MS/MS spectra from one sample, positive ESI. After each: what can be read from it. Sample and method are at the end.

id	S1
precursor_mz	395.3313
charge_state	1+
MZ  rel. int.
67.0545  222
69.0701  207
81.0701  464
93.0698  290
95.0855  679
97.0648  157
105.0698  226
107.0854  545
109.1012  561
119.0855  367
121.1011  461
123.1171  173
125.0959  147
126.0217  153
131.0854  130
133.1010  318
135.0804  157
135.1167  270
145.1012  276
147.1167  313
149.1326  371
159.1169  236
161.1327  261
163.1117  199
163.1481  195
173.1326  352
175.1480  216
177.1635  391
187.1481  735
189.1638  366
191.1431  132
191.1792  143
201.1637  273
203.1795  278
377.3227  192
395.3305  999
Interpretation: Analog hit: 17(21)-Hopen-6-one | CC(C)C1=C2CCC3(C)C(CCC4C5(C)CCCC(C)(C)C5C(=O)CC43C)C2(C)CC1 | [M+H]+ | delta -30.0470 | -C2H6. That gives C28H42O ([M+H]+). Treat the relationship as a lead only. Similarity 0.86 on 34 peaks. Retention time: 361 s.
Assigned peaks: 67.0545: C5H7+; 69.0701: C5H9+; 81.0701: C6H9+; 93.0698: C7H9+; 95.0855: C7H11+; 97.0648: C6H9O+; 105.0698: C8H9+; 107.0854: C8H11+; 109.1012: C8H13+; 119.0855: C9H11+; 123.1171: C9H15+; 125.0959: C8H13O+; 131.0854: C10H11+; 133.1010: C10H13+; 135.0804: C9H11O+; 135.1167: C10H15+; 145.1012: C11H13+; 147.1167: C11H15+; 149.1326: C11H17+; 159.1169: C12H15+; 161.1327: C12H17+; 163.1481: C12H19+; 173.1326: C13H17+; 175.1480: C13H19+; 177.1635: C13H21+; 187.1481: C14H19+; 189.1638: C14H21+; 191.1431: C13H19O+; 191.1792: C14H23+; 201.1637: C15H21+; 203.1795: C15H23+; 395.3305: C28H43O+ precursor

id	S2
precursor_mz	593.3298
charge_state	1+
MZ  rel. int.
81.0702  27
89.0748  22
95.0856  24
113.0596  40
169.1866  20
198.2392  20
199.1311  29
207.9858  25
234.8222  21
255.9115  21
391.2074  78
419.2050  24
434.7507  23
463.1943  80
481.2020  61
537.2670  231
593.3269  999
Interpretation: Ion C30H50NaO10+, likely [M+Na]+ of C30H50O10; structure open. Retention time: 512 s.
Assigned peaks: 81.0702: C6H9+; 95.0856: C7H11+; 113.0596: C6H9O2+; 199.1311: C9H20NaO3+; 207.9858: C5H4O9+•; 419.2050: C21H32NaO7+; 463.1943: C22H32NaO9+; 537.2670: C26H42NaO10+ (C4H8 lost); 593.3269: C30H50NaO10+ precursor

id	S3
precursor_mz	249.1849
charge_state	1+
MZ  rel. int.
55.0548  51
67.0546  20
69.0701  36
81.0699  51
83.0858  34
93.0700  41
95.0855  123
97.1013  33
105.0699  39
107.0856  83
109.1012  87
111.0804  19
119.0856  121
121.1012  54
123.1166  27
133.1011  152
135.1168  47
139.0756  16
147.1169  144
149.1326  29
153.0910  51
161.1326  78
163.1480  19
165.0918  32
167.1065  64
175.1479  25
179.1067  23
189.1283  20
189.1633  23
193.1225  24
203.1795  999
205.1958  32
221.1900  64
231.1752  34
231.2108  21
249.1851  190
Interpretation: Level 3: related to the [M+H]+ ion of b-Caryophyllene oxide, C=C1CCC2OC2(C)CCC2C1CC2(C)C, with +CO (+27.9949 Da). Formula C16H24O2, [M+H]+. The link is tentative. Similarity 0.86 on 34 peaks. Retention time: 451 s.
Assigned peaks: 67.0546: C5H7+; 69.0701: C5H9+; 81.0699: C6H9+; 83.0858: C6H11+; 93.0700: C7H9+; 95.0855: C7H11+; 97.1013: C7H13+; 105.0699: C8H9+; 107.0856: C8H11+; 109.1012: C8H13+; 111.0804: C7H11O+; 119.0856: C9H11+; 123.1166: C9H15+; 133.1011: C10H13+; 135.1168: C10H15+; 139.0756: C8H11O2+; 147.1169: C11H15+; 149.1326: C11H17+; 153.0910: C9H13O2+ (C7H12 lost); 161.1326: C12H17+ (C4H8O2 lost); 163.1480: C12H19+ (C4H6O2 lost); 165.0918: C10H13O2+ (C6H12 lost); 167.1065: C10H15O2+ (C6H10 lost); 175.1479: C13H19+ (C3H6O2 lost); 179.1067: C11H15O2+ (C5H10 lost); 189.1283: C13H17O+ (C3H8O lost); 193.1225: C12H17O2+ (C4H8 lost); 203.1795: C15H23+ (CH2O2 lost); 221.1900: C15H25O+ (CO lost); 231.1752: C16H23O+ (H2O lost); 249.1851: C16H25O2+ precursor

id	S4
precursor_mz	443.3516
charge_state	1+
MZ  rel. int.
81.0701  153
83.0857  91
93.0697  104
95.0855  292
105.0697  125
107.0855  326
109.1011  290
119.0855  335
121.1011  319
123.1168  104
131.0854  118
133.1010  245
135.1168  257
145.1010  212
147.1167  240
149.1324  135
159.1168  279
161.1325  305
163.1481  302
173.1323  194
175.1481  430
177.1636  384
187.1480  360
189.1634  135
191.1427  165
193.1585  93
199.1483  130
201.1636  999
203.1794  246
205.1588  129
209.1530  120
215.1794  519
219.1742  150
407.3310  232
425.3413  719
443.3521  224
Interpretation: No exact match. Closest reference: a known compound, C=C(C)C1CCC2(C(=O)O)CCC3(C)C(CCC4C5(C)CCC(=O)C(C)(C)C5C(O)CC43C)C12 ([M+H]+ 471.3469), shifted by -27.9949 (-CO). So [M+H]+ of C29H46O3. Treat the relationship as a lead only. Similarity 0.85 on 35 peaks. Retention time: 405 s.
Assigned peaks: 81.0701: C6H9+; 93.0697: C7H9+; 95.0855: C7H11+; 105.0697: C8H9+; 107.0855: C8H11+; 109.1011: C8H13+; 119.0855: C9H11+; 123.1168: C9H15+; 131.0854: C10H11+; 133.1010: C10H13+; 135.1168: C10H15+; 145.1010: C11H13+; 147.1167: C11H15+; 149.1324: C11H17+; 159.1168: C12H15+; 161.1325: C12H17+; 163.1481: C12H19+; 173.1323: C13H17+; 175.1481: C13H19+; 177.1636: C13H21+; 187.1480: C14H19+; 189.1634: C14H21+; 193.1585: C13H21O+; 199.1483: C15H19+; 201.1636: C15H21+; 203.1794: C15H23+; 205.1588: C14H21O+; 215.1794: C16H23+; 219.1742: C15H23O+; 407.3310: C29H43O+ (2 H2O lost); 425.3413: C29H45O2+ (H2O lost); 443.3521: C29H47O3+ precursor

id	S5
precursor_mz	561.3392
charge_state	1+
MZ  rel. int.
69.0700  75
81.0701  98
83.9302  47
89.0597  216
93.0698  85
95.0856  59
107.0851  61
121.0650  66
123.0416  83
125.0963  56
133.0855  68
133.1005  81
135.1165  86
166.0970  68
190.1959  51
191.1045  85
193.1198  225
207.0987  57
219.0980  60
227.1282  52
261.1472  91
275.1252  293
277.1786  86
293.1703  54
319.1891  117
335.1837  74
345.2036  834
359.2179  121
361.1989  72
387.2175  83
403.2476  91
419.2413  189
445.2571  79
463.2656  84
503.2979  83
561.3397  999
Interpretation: Ion C30H50NaO8+, likely [M+Na]+ of C30H50O8; structure open. Retention time: 382 s.
Assigned peaks: 69.0700: C5H9+; 81.0701: C6H9+; 93.0698: C7H9+; 95.0856: C7H11+; 107.0851: C8H11+; 121.0650: C8H9O+; 123.0416: C5H8NaO2+; 125.0963: C8H13O+; 133.1005: C10H13+; 135.1165: C10H15+; 191.1045: C10H16NaO2+; 193.1198: C10H18NaO2+; 207.0987: C10H16NaO3+; 227.1282: C12H19O4+; 275.1252: C14H20NaO4+; 319.1891: C19H27O4+; 335.1837: C17H28NaO5+; 345.2036: C19H30NaO4+; 359.2179: C20H32NaO4+; 361.1989: C19H30NaO5+; 403.2476: C24H35O5+; 445.2571: C24H38NaO6+; 463.2656: C24H40NaO7+ (C6H10O lost); 503.2979: C27H44NaO7+ (C3H6O lost); 561.3397: C30H50NaO8+ precursor

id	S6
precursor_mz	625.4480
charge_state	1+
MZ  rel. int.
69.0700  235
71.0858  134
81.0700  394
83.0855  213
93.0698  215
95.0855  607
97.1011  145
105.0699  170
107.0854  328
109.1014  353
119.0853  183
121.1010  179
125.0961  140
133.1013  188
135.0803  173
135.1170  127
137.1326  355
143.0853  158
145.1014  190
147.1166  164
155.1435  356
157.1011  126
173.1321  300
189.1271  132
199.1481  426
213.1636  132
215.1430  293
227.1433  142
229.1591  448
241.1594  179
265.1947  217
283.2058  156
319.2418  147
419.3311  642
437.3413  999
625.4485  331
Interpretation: Composition C39H61O6+; not identified further. Retention time: 466 s.
Assigned peaks: 69.0700: C5H9+; 71.0858: C5H11+; 81.0700: C6H9+; 83.0855: C6H11+; 93.0698: C7H9+; 95.0855: C7H11+; 97.1011: C7H13+; 105.0699: C8H9+; 107.0854: C8H11+; 109.1014: C8H13+; 119.0853: C9H11+; 125.0961: C8H13O+; 133.1013: C10H13+; 135.0803: C9H11O+; 135.1170: C10H15+; 137.1326: C10H17+; 143.0853: C11H11+; 145.1014: C11H13+; 147.1166: C11H15+; 155.1435: C10H19O+; 157.1011: C12H13+; 173.1321: C13H17+; 189.1271: C13H17O+; 199.1481: C15H19+; 213.1636: C16H21+; 215.1430: C15H19O+; 227.1433: C16H19O+; 229.1591: C16H21O+; 241.1594: C17H21O+; 265.1947: C20H25+; 283.2058: C20H27O+; 319.2418: C24H31+; 419.3311: C30H43O+; 437.3413: C30H45O2+; 625.4485: C39H61O6+ precursor

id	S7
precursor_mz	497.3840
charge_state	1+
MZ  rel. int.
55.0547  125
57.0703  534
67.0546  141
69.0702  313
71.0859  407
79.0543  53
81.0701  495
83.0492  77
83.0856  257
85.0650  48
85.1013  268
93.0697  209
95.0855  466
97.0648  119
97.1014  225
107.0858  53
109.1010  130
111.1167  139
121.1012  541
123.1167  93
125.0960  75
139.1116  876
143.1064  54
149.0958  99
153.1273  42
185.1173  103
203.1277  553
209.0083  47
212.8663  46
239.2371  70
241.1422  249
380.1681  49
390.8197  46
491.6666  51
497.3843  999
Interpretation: Formula C29H52O6 ([M+H]+), rings plus double bonds: 4. No structure assigned. Retention time: 518 s.
Assigned peaks: 55.0547: C4H7+; 57.0703: C4H9+; 67.0546: C5H7+; 69.0702: C5H9+; 71.0859: C5H11+; 79.0543: C6H7+; 81.0701: C6H9+; 83.0492: C5H7O+; 83.0856: C6H11+; 85.0650: C5H9O+; 85.1013: C6H13+; 93.0697: C7H9+; 95.0855: C7H11+; 97.0648: C6H9O+; 97.1014: C7H13+; 107.0858: C8H11+; 109.1010: C8H13+; 111.1167: C8H15+; 123.1167: C9H15+; 125.0960: C8H13O+; 139.1116: C9H15O+; 143.1064: C8H15O2+; 149.0958: C10H13O+; 153.1273: C10H17O+; 185.1173: C10H17O3+; 203.1277: C10H19O4+; 239.2371: C16H31O+; 497.3843: C29H53O6+ precursor

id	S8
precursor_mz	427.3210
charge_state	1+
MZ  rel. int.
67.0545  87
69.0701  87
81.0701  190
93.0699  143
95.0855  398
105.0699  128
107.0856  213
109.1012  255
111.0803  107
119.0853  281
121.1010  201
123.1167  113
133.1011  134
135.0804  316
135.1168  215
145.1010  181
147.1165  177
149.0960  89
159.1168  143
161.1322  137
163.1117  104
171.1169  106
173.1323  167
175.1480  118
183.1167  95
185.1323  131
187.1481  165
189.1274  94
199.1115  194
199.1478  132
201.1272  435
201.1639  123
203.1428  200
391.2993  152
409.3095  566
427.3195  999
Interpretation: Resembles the [M+H-H2O]+ spectrum of 9-acetyl-17-hydroxy-10,14-dimethyl-20-oxahexacyclo[11.9.0.0<2,10>.0<4,9>.0<14, 19>.0<19,21>]docosane (CC(=O)C12CCCCC1CC1C3CC4OC45CC(O)CCC5(C)C3CCC12C, m/z 369.2788); the precursor differs by +C3H6O. Ion formula C28H43O3+. The formula is firmer than the structure. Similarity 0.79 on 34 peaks. Retention time: 344 s.
Assigned peaks: 67.0545: C5H7+; 81.0701: C6H9+; 93.0699: C7H9+; 95.0855: C7H11+; 105.0699: C8H9+; 107.0856: C8H11+; 109.1012: C8H13+; 119.0853: C9H11+; 133.1011: C10H13+; 135.1168: C10H15+; 145.1010: C11H13+; 147.1165: C11H15+; 149.0960: C10H13O+; 159.1168: C12H15+; 161.1322: C12H17+; 163.1117: C11H15O+; 171.1169: C13H15+; 173.1323: C13H17+; 175.1480: C13H19+; 183.1167: C14H15+; 185.1323: C14H17+; 187.1481: C14H19+; 189.1274: C13H17O+; 199.1478: C15H19+; 201.1272: C14H17O+; 201.1639: C15H21+; 203.1428: C14H19O+; 391.2993: C28H39O+ (2 H2O lost); 409.3095: C28H41O2+ (H2O lost); 427.3195: C28H43O3+ precursor

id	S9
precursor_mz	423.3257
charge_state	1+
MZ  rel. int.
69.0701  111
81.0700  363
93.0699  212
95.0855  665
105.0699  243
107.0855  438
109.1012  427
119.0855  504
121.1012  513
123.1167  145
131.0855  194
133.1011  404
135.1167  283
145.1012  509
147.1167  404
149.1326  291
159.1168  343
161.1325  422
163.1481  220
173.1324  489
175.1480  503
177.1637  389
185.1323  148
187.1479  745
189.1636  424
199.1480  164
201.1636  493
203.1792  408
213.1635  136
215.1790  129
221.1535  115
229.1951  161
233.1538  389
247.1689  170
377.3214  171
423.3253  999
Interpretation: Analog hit: Ursolic acid | CC1CCC2(C(=O)O)CCC3(C)C(=CCC4C5(C)CCC(O)C(C)(C)C5CCC43C)C2C1C | [M+H-H2O]+ | delta -16.0313 | -CH4. That gives C29H43O2+. The formula is firmer than the structure. Retention time: 349 s.
Assigned peaks: 69.0701: C5H9+; 81.0700: C6H9+; 93.0699: C7H9+; 95.0855: C7H11+; 105.0699: C8H9+; 107.0855: C8H11+; 109.1012: C8H13+; 119.0855: C9H11+; 123.1167: C9H15+; 131.0855: C10H11+; 133.1011: C10H13+; 135.1167: C10H15+; 145.1012: C11H13+; 147.1167: C11H15+; 149.1326: C11H17+; 159.1168: C12H15+; 161.1325: C12H17+; 163.1481: C12H19+; 173.1324: C13H17+; 175.1480: C13H19+; 177.1637: C13H21+; 185.1323: C14H17+; 187.1479: C14H19+; 189.1636: C14H21+; 199.1480: C15H19+; 201.1636: C15H21+; 203.1792: C15H23+; 215.1790: C16H23+; 233.1538: C15H21O2+; 247.1689: C16H23O2+; 377.3214: C28H41+ (CH2O2 lost); 423.3253: C29H43O2+ precursor

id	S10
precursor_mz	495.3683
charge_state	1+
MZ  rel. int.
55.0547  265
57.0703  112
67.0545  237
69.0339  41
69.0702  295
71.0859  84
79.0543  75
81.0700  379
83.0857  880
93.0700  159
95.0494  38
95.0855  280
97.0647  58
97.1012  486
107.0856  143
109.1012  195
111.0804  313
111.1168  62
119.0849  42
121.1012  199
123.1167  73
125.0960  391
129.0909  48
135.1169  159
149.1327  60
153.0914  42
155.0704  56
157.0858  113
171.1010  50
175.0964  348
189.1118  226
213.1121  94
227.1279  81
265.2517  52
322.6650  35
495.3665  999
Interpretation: Tentative composition C29H51O6+. This ion alone may not settle the call. Retention time: 505 s.
Assigned peaks: 55.0547: C4H7+; 57.0703: C4H9+; 67.0545: C5H7+; 69.0339: C4H5O+; 69.0702: C5H9+; 71.0859: C5H11+; 79.0543: C6H7+; 81.0700: C6H9+; 83.0857: C6H11+; 93.0700: C7H9+; 95.0494: C6H7O+; 95.0855: C7H11+; 97.0647: C6H9O+; 97.1012: C7H13+; 107.0856: C8H11+; 109.1012: C8H13+; 111.0804: C7H11O+; 111.1168: C8H15+; 119.0849: C9H11+; 123.1167: C9H15+; 125.0960: C8H13O+; 129.0909: C7H13O2+; 135.1169: C10H15+; 149.1327: C11H17+; 153.0914: C9H13O2+; 155.0704: C8H11O3+; 157.0858: C8H13O3+; 171.1010: C9H15O3+; 175.0964: C8H15O4+; 189.1118: C9H17O4+; 213.1121: C11H17O4+; 227.1279: C12H19O4+; 265.2517: C18H33O+; 495.3665: C29H51O6+ precursor

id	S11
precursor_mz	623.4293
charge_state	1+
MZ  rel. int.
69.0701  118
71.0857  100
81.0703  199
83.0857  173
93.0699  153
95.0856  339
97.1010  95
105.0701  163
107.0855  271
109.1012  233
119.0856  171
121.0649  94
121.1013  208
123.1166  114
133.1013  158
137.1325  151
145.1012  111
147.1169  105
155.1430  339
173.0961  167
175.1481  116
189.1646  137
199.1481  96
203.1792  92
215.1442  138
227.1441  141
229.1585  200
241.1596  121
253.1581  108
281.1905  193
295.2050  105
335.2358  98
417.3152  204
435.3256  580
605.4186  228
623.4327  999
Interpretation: Composition C39H59O6+; not identified further. Retention time: 436 s.
Assigned peaks: 69.0701: C5H9+; 71.0857: C5H11+; 81.0703: C6H9+; 83.0857: C6H11+; 93.0699: C7H9+; 95.0856: C7H11+; 97.1010: C7H13+; 105.0701: C8H9+; 107.0855: C8H11+; 109.1012: C8H13+; 119.0856: C9H11+; 121.0649: C8H9O+; 123.1166: C9H15+; 133.1013: C10H13+; 137.1325: C10H17+; 145.1012: C11H13+; 147.1169: C11H15+; 155.1430: C10H19O+; 173.0961: C12H13O+; 175.1481: C13H19+; 189.1646: C14H21+; 199.1481: C15H19+; 203.1792: C15H23+; 229.1585: C16H21O+; 241.1596: C17H21O+; 253.1581: C18H21O+; 281.1905: C20H25O+; 295.2050: C21H27O+; 335.2358: C24H31O+; 417.3152: C30H41O+; 435.3256: C30H43O2+; 605.4186: C39H57O5+ (H2O lost); 623.4327: C39H59O6+ precursor

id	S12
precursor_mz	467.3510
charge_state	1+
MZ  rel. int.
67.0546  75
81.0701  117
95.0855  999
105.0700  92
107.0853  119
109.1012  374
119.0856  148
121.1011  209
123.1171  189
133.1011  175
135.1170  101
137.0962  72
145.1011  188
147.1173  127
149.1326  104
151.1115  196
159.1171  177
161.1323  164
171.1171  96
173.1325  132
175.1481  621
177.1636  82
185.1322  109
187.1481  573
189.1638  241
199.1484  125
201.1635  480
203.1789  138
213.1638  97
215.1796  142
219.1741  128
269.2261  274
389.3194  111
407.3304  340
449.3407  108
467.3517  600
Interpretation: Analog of methyl betulonate (C=C(C)C1CCC2(C(=O)OC)CCC3(C)C(CCC4C5(C)CCC(=O)C(C)(C)C5CCC43C)C12); mass difference -2.0157, -H2. So [M+H]+ of C31H46O3. Likely change: two fewer hydrogens (one more ring or double bond). The formula is firmer than the structure. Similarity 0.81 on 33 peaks. Retention time: 513 s.
Assigned peaks: 81.0701: C6H9+; 95.0855: C7H11+; 105.0700: C8H9+; 107.0853: C8H11+; 109.1012: C8H13+; 119.0856: C9H11+; 123.1171: C9H15+; 133.1011: C10H13+; 135.1170: C10H15+; 145.1011: C11H13+; 147.1173: C11H15+; 149.1326: C11H17+; 159.1171: C12H15+; 161.1323: C12H17+; 171.1171: C13H15+; 173.1325: C13H17+; 175.1481: C13H19+; 177.1636: C13H21+; 185.1322: C14H17+; 187.1481: C14H19+; 189.1638: C14H21+; 199.1484: C15H19+; 201.1635: C15H21+; 203.1789: C15H23+; 213.1638: C16H21+; 215.1796: C16H23+; 219.1741: C15H23O+; 389.3194: C29H41+ (C2H6O3 lost); 407.3304: C29H43O+ (C2H4O2 lost); 449.3407: C31H45O2+ (H2O lost); 467.3517: C31H47O3+ precursor

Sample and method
Source given for the study: environmental samples
Instrument: Q Exactive
This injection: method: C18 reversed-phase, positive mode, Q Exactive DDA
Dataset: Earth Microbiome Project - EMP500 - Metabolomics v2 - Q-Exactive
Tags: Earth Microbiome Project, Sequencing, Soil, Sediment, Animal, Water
